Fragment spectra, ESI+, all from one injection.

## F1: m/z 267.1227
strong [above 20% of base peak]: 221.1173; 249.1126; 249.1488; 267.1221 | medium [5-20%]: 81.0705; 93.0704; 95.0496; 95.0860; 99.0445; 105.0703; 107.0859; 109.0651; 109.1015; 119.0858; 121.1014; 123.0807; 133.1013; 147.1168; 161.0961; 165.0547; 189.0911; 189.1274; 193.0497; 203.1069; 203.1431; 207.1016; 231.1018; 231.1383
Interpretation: Ion formula C14H19O5+; adduct and structure open. Eluted at 6.0 min.
Peaks:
  81.0705 = C6H9+
  93.0704 = C7H9+
  95.0496 = C6H7O+
  95.0860 = C7H11+
  99.0445 = C5H7O2+
  105.0703 = C8H9+
  107.0859 = C8H11+
  109.0651 = C7H9O+
  109.1015 = C8H13+
  119.0858 = C9H11+
  147.1168 = C11H15+
  161.0961 = C11H13O+
  165.0547 = C9H9O3+
  189.0911 = C12H13O2+ (loss of C2H6O3)
  189.1274 = C13H17O+ (loss of CH2O4)
  193.0497 = C10H9O4+ (loss of C4H10O)
  203.1069 = C13H15O2+ (loss of CH2O2 + H2O)
  207.1016 = C12H15O3+ (loss of C2H4O2)
  221.1173 = C13H17O3+ (loss of CH2O2)
  231.1018 = C14H15O3+ (loss of 2 H2O)
  249.1126 = C14H17O4+ (loss of H2O)
  267.1221 = C14H19O5+ precursor

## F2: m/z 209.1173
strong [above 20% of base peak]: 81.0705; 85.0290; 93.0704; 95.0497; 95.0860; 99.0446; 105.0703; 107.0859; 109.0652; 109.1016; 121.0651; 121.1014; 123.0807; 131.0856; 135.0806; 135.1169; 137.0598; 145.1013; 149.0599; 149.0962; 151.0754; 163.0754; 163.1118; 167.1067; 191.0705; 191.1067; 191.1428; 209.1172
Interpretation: Ion formula C12H17O3+; adduct and structure open. Eluted at 6.0 min.
Peaks:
  81.0705 = C6H9+
  85.0290 = C4H5O2+
  93.0704 = C7H9+
  95.0497 = C6H7O+
  95.0860 = C7H11+
  99.0446 = C5H7O2+
  105.0703 = C8H9+
  107.0859 = C8H11+
  109.0652 = C7H9O+
  109.1016 = C8H13+
  121.0651 = C8H9O+ (loss of C4H8O2)
  131.0856 = C10H11+ (loss of C2H6O3)
  135.1169 = C10H15+ (loss of C2H2O3)
  137.0598 = C8H9O2+ (loss of C4H8O)
  145.1013 = C11H13+ (loss of CH2O2 + H2O)
  149.0599 = C9H9O2+ (loss of C3H8O)
  151.0754 = C9H11O2+ (loss of C3H6O)
  163.0754 = C10H11O2+ (loss of C2H6O)
  163.1118 = C11H15O+ (loss of CH2O2)
  167.1067 = C10H15O2+ (loss of C2H2O)
  191.1067 = C12H15O2+ (loss of H2O)
  209.1172 = C12H17O3+ precursor

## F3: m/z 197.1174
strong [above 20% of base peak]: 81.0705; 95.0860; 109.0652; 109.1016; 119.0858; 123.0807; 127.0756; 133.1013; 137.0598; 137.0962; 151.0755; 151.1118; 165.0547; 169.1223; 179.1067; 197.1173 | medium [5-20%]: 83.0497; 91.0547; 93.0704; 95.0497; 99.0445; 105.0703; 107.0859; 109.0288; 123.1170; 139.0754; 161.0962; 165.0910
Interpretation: Ion formula C11H17O3+; adduct and structure open. Eluted at 6.0 min.
Peaks:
  81.0705 = C6H9+
  83.0497 = C5H7O+
  91.0547 = C7H7+
  93.0704 = C7H9+
  95.0497 = C6H7O+
  95.0860 = C7H11+
  99.0445 = C5H7O2+ (loss of C6H10O)
  105.0703 = C8H9+ (loss of C3H8O3)
  107.0859 = C8H11+ (loss of C3H6O3)
  109.0288 = C6H5O2+ (loss of C5H12O)
  109.0652 = C7H9O+ (loss of C4H8O2)
  109.1016 = C8H13+ (loss of C3H4O3)
  119.0858 = C9H11+ (loss of C2H6O3)
  123.1170 = C9H15+ (loss of C2H2O3)
  127.0756 = C7H11O2+ (loss of C4H6O)
  137.0598 = C8H9O2+ (loss of C3H8O)
  139.0754 = C8H11O2+ (loss of C3H6O)
  151.0755 = C9H11O2+ (loss of C2H6O)
  151.1118 = C10H15O+ (loss of CH2O2)
  161.0962 = C11H13O+ (loss of 2 H2O)
  165.0910 = C10H13O2+ (loss of CH4O)
  169.1223 = C10H17O2+ (loss of CO)
  179.1067 = C11H15O2+ (loss of H2O)
  197.1173 = C11H17O3+ precursor

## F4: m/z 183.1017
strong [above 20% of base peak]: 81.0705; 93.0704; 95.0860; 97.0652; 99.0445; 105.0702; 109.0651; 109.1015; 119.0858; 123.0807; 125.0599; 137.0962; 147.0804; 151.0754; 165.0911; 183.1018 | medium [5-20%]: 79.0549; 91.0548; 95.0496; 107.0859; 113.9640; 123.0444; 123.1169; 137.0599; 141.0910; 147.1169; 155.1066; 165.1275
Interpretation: Ion formula C10H15O3+; adduct and structure open. Eluted at 6.0 min.
Peaks:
  79.0549 = C6H7+
  81.0705 = C6H9+
  91.0548 = C7H7+ (loss of C3H8O3)
  93.0704 = C7H9+ (loss of C3H6O3)
  95.0496 = C6H7O+ (loss of C4H8O2)
  95.0860 = C7H11+ (loss of C3H4O3)
  97.0652 = C6H9O+ (loss of C4H6O2)
  99.0445 = C5H7O2+ (loss of C5H8O)
  105.0702 = C8H9+ (loss of C2H6O3)
  107.0859 = C8H11+ (loss of C2H4O3)
  109.0651 = C7H9O+ (loss of C3H6O2)
  109.1015 = C8H13+ (loss of C2H2O3)
  119.0858 = C9H11+ (loss of CH2O2 + H2O)
  123.0444 = C7H7O2+ (loss of C3H8O)
  125.0599 = C7H9O2+ (loss of C3H6O)
  137.0599 = C8H9O2+ (loss of C2H6O)
  141.0910 = C8H13O2+ (loss of C2H2O)
  147.0804 = C10H11O+ (loss of 2 H2O)
  151.0754 = C9H11O2+ (loss of CH4O)
  155.1066 = C9H15O2+ (loss of CO)
  165.0911 = C10H13O2+ (loss of H2O)
  183.1018 = C10H15O3+ precursor

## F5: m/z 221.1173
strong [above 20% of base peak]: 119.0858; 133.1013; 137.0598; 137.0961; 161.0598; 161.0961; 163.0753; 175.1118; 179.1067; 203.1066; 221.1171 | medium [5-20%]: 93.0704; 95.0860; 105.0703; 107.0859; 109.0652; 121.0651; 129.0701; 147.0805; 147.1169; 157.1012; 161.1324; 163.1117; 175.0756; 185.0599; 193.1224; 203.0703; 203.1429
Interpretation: Ion formula C13H17O3+; adduct and structure open. Eluted at 6.1 min.
Peaks:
  93.0704 = C7H9+
  95.0860 = C7H11+
  105.0703 = C8H9+
  107.0859 = C8H11+
  109.0652 = C7H9O+
  119.0858 = C9H11+
  121.0651 = C8H9O+
  129.0701 = C10H9+ (loss of C3H8O3)
  137.0598 = C8H9O2+ (loss of C5H8O)
  147.0805 = C10H11O+ (loss of C3H6O2)
  147.1169 = C11H15+ (loss of C2H2O3)
  157.1012 = C12H13+ (loss of CH2O2 + H2O)
  161.0598 = C10H9O2+ (loss of C3H8O)
  161.0961 = C11H13O+ (loss of C2H4O2)
  163.0753 = C10H11O2+ (loss of C3H6O)
  163.1117 = C11H15O+ (loss of C2H2O2)
  175.0756 = C11H11O2+ (loss of C2H6O)
  175.1118 = C12H15O+ (loss of CH2O2)
  179.1067 = C11H15O2+ (loss of C2H2O)
  193.1224 = C12H17O2+ (loss of CO)
  203.1066 = C13H15O2+ (loss of H2O)
  221.1171 = C13H17O3+ precursor

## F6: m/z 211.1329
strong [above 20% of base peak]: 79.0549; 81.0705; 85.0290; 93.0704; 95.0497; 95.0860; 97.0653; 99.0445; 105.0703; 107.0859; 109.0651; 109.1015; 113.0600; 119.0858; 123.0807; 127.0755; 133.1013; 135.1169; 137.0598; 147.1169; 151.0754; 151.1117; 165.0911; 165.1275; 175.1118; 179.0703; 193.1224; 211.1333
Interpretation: Ion formula C12H19O3+; adduct and structure open. Eluted at 6.1 min.
Peaks:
  79.0549 = C6H7+
  81.0705 = C6H9+
  85.0290 = C4H5O2+
  93.0704 = C7H9+
  95.0497 = C6H7O+
  95.0860 = C7H11+
  97.0653 = C6H9O+
  99.0445 = C5H7O2+
  105.0703 = C8H9+
  107.0859 = C8H11+
  109.0651 = C7H9O+
  109.1015 = C8H13+
  113.0600 = C6H9O2+ (loss of C6H10O)
  119.0858 = C9H11+ (loss of C3H8O3)
  127.0755 = C7H11O2+ (loss of C5H8O)
  135.1169 = C10H15+ (loss of C2H4O3)
  137.0598 = C8H9O2+ (loss of C4H10O)
  147.1169 = C11H15+ (loss of CH2O2 + H2O)
  151.0754 = C9H11O2+ (loss of C3H8O)
  151.1117 = C10H15O+ (loss of C2H4O2)
  165.0911 = C10H13O2+ (loss of C2H6O)
  165.1275 = C11H17O+ (loss of CH2O2)
  175.1118 = C12H15O+ (loss of 2 H2O)
  193.1224 = C12H17O2+ (loss of H2O)
  211.1333 = C12H19O3+ precursor

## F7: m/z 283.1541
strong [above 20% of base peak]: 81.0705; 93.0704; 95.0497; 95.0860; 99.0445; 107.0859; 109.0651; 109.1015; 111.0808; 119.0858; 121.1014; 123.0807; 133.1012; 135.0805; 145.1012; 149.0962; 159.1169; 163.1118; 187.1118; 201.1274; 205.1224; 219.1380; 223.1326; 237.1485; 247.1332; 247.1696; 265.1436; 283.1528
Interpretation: Ion formula C15H23O5+; adduct and structure open. Eluted at 6.1 min.
Peaks:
  81.0705 = C6H9+
  93.0704 = C7H9+
  95.0497 = C6H7O+
  95.0860 = C7H11+
  99.0445 = C5H7O2+
  107.0859 = C8H11+
  109.0651 = C7H9O+
  109.1015 = C8H13+
  111.0808 = C7H11O+
  119.0858 = C9H11+
  145.1012 = C11H13+
  159.1169 = C12H15+
  163.1118 = C11H15O+
  187.1118 = C13H15O+ (loss of C2H8O4)
  201.1274 = C14H17O+ (loss of CH6O4)
  205.1224 = C13H17O2+ (loss of C2H6O3)
  219.1380 = C14H19O2+ (loss of CH2O2 + H2O)
  223.1326 = C13H19O3+ (loss of C2H4O2)
  237.1485 = C14H21O3+ (loss of CH2O2)
  247.1332 = C15H19O3+ (loss of 2 H2O)
  265.1436 = C15H21O4+ (loss of H2O)
  283.1528 = C15H23O5+ precursor

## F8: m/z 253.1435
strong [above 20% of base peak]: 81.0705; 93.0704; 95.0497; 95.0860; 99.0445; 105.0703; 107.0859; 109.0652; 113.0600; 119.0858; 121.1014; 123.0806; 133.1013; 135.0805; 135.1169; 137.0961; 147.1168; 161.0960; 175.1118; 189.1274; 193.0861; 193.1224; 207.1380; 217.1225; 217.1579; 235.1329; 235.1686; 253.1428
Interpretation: Ion formula C14H21O4+; adduct and structure open. Eluted at 6.1 min.
Peaks:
  81.0705 = C6H9+
  93.0704 = C7H9+
  95.0497 = C6H7O+
  95.0860 = C7H11+
  99.0445 = C5H7O2+
  105.0703 = C8H9+
  107.0859 = C8H11+
  109.0652 = C7H9O+
  113.0600 = C6H9O2+
  119.0858 = C9H11+
  135.1169 = C10H15+
  147.1168 = C11H15+
  161.0960 = C11H13O+ (loss of C3H8O3)
  175.1118 = C12H15O+ (loss of C2H6O3)
  189.1274 = C13H17O+ (loss of CH2O2 + H2O)
  193.0861 = C11H13O3+ (loss of C3H8O)
  193.1224 = C12H17O2+ (loss of C2H4O2)
  207.1380 = C13H19O2+ (loss of CH2O2)
  217.1225 = C14H17O2+ (loss of 2 H2O)
  235.1329 = C14H19O3+ (loss of H2O)
  253.1428 = C14H21O4+ precursor

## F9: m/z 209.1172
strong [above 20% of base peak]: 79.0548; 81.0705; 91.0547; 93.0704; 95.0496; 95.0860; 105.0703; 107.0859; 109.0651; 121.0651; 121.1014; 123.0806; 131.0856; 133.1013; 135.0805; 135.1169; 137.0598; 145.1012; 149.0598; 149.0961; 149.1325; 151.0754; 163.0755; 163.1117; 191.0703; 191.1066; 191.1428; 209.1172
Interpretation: Ion formula C12H17O3+; adduct and structure open. Eluted at 6.1 min.
Peaks:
  79.0548 = C6H7+
  81.0705 = C6H9+
  91.0547 = C7H7+
  93.0704 = C7H9+
  95.0496 = C6H7O+
  95.0860 = C7H11+
  105.0703 = C8H9+
  107.0859 = C8H11+
  109.0651 = C7H9O+
  121.0651 = C8H9O+ (loss of C4H8O2)
  131.0856 = C10H11+ (loss of C2H6O3)
  135.1169 = C10H15+ (loss of C2H2O3)
  137.0598 = C8H9O2+ (loss of C4H8O)
  145.1012 = C11H13+ (loss of CH2O2 + H2O)
  149.0598 = C9H9O2+ (loss of C3H8O)
  151.0754 = C9H11O2+ (loss of C3H6O)
  163.0755 = C10H11O2+ (loss of C2H6O)
  163.1117 = C11H15O+ (loss of CH2O2)
  191.1066 = C12H15O2+ (loss of H2O)
  209.1172 = C12H17O3+ precursor

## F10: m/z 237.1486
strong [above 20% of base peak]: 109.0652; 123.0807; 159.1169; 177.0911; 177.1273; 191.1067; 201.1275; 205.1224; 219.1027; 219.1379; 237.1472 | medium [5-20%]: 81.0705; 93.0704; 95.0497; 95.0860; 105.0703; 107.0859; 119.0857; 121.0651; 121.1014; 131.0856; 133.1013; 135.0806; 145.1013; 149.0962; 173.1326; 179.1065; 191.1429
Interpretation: Level 3: related to the [M+H-H2O]+ ion of artemisinin, CC1CCC2C(C)C(=O)OC3OC4(C)CCC1C32OO4, with -CO (-27.9949 Da). (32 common, 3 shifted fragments) Ion formula C14H21O3+. The link is tentative. May be an in-source fragment of F7. Eluted at 6.1 min.
Peaks:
  81.0705 = C6H9+
  93.0704 = C7H9+
  95.0497 = C6H7O+
  95.0860 = C7H11+
  105.0703 = C8H9+
  107.0859 = C8H11+
  109.0652 = C7H9O+
  119.0857 = C9H11+
  121.0651 = C8H9O+
  131.0856 = C10H11+
  145.1013 = C11H13+ (loss of C3H8O3)
  159.1169 = C12H15+ (loss of C2H6O3)
  173.1326 = C13H17+ (loss of CH2O2 + H2O)
  177.0911 = C11H13O2+ (loss of C3H8O)
  177.1273 = C12H17O+ (loss of C2H4O2)
  179.1065 = C11H15O2+ (loss of C3H6O)
  191.1067 = C12H15O2+ (loss of C2H6O)
  191.1429 = C13H19O+ (loss of CH2O2)
  201.1275 = C14H17O+ (loss of 2 H2O)
  205.1224 = C13H17O2+ (loss of CH4O)
  219.1379 = C14H19O2+ (loss of H2O)
  237.1472 = C14H21O3+ precursor

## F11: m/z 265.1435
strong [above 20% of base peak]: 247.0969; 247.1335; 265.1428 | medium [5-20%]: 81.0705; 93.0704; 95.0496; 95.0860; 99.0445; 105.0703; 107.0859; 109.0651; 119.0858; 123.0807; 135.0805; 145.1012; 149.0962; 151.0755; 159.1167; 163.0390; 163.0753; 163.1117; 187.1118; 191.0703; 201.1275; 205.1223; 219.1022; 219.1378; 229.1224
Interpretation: Ion formula C15H21O4+; adduct and structure open. Eluted at 6.1 min.
Possible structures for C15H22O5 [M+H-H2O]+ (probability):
  0.27 artemisinin, CC1CCC2C(C)C(=O)OC3OC4(C)CCC1C32OO4
  0.73 something else
Peaks:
  81.0705 = C6H9+
  93.0704 = C7H9+
  95.0496 = C6H7O+
  95.0860 = C7H11+
  99.0445 = C5H7O2+
  105.0703 = C8H9+
  107.0859 = C8H11+
  109.0651 = C7H9O+
  119.0858 = C9H11+
  145.1012 = C11H13+
  151.0755 = C9H11O2+
  159.1167 = C12H15+
  163.0390 = C9H7O3+
  163.0753 = C10H11O2+
  163.1117 = C11H15O+
  187.1118 = C13H15O+ (loss of C2H6O3)
  191.0703 = C11H11O3+ (loss of C4H10O)
  201.1275 = C14H17O+ (loss of CH2O2 + H2O)
  205.1223 = C13H17O2+ (loss of C2H4O2)
  219.1022 = C13H15O3+ (loss of C2H6O)
  219.1378 = C14H19O2+ (loss of CH2O2)
  229.1224 = C15H17O2+ (loss of 2 H2O)
  247.1335 = C15H19O3+ (loss of H2O)
  265.1428 = C15H21O4+ precursor

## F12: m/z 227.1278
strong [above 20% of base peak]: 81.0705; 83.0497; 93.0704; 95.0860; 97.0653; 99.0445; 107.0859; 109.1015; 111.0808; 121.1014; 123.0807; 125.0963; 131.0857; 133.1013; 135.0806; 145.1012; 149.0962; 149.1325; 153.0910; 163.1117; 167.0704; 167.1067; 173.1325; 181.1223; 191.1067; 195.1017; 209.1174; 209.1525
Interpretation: Ion formula C12H19O4+; adduct and structure open. Eluted at 6.1 min.
Peaks:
  81.0705 = C6H9+
  83.0497 = C5H7O+
  93.0704 = C7H9+
  95.0860 = C7H11+
  97.0653 = C6H9O+
  99.0445 = C5H7O2+
  107.0859 = C8H11+
  109.1015 = C8H13+
  111.0808 = C7H11O+
  125.0963 = C8H13O+
  131.0857 = C10H11+ (loss of C2H8O4)
  145.1012 = C11H13+ (loss of CH6O4)
  149.1325 = C11H17+ (loss of CH2O4)
  153.0910 = C9H13O2+ (loss of C3H6O2)
  163.1117 = C11H15O+ (loss of CH2O2 + H2O)
  167.0704 = C9H11O3+ (loss of C3H8O)
  167.1067 = C10H15O2+ (loss of C2H4O2)
  181.1223 = C11H17O2+ (loss of CH2O2)
  191.1067 = C12H15O2+ (loss of 2 H2O)
  195.1017 = C11H15O3+ (loss of CH4O)
  209.1174 = C12H17O3+ (loss of H2O)

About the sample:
Organism listed for the study: Lingulodinium
Mass spectrometer: Q Exactive
Setting: coastal pier, red tide bloom
Material: sea spray aerosol (PPL extracted)
Method: positive mode
Dataset: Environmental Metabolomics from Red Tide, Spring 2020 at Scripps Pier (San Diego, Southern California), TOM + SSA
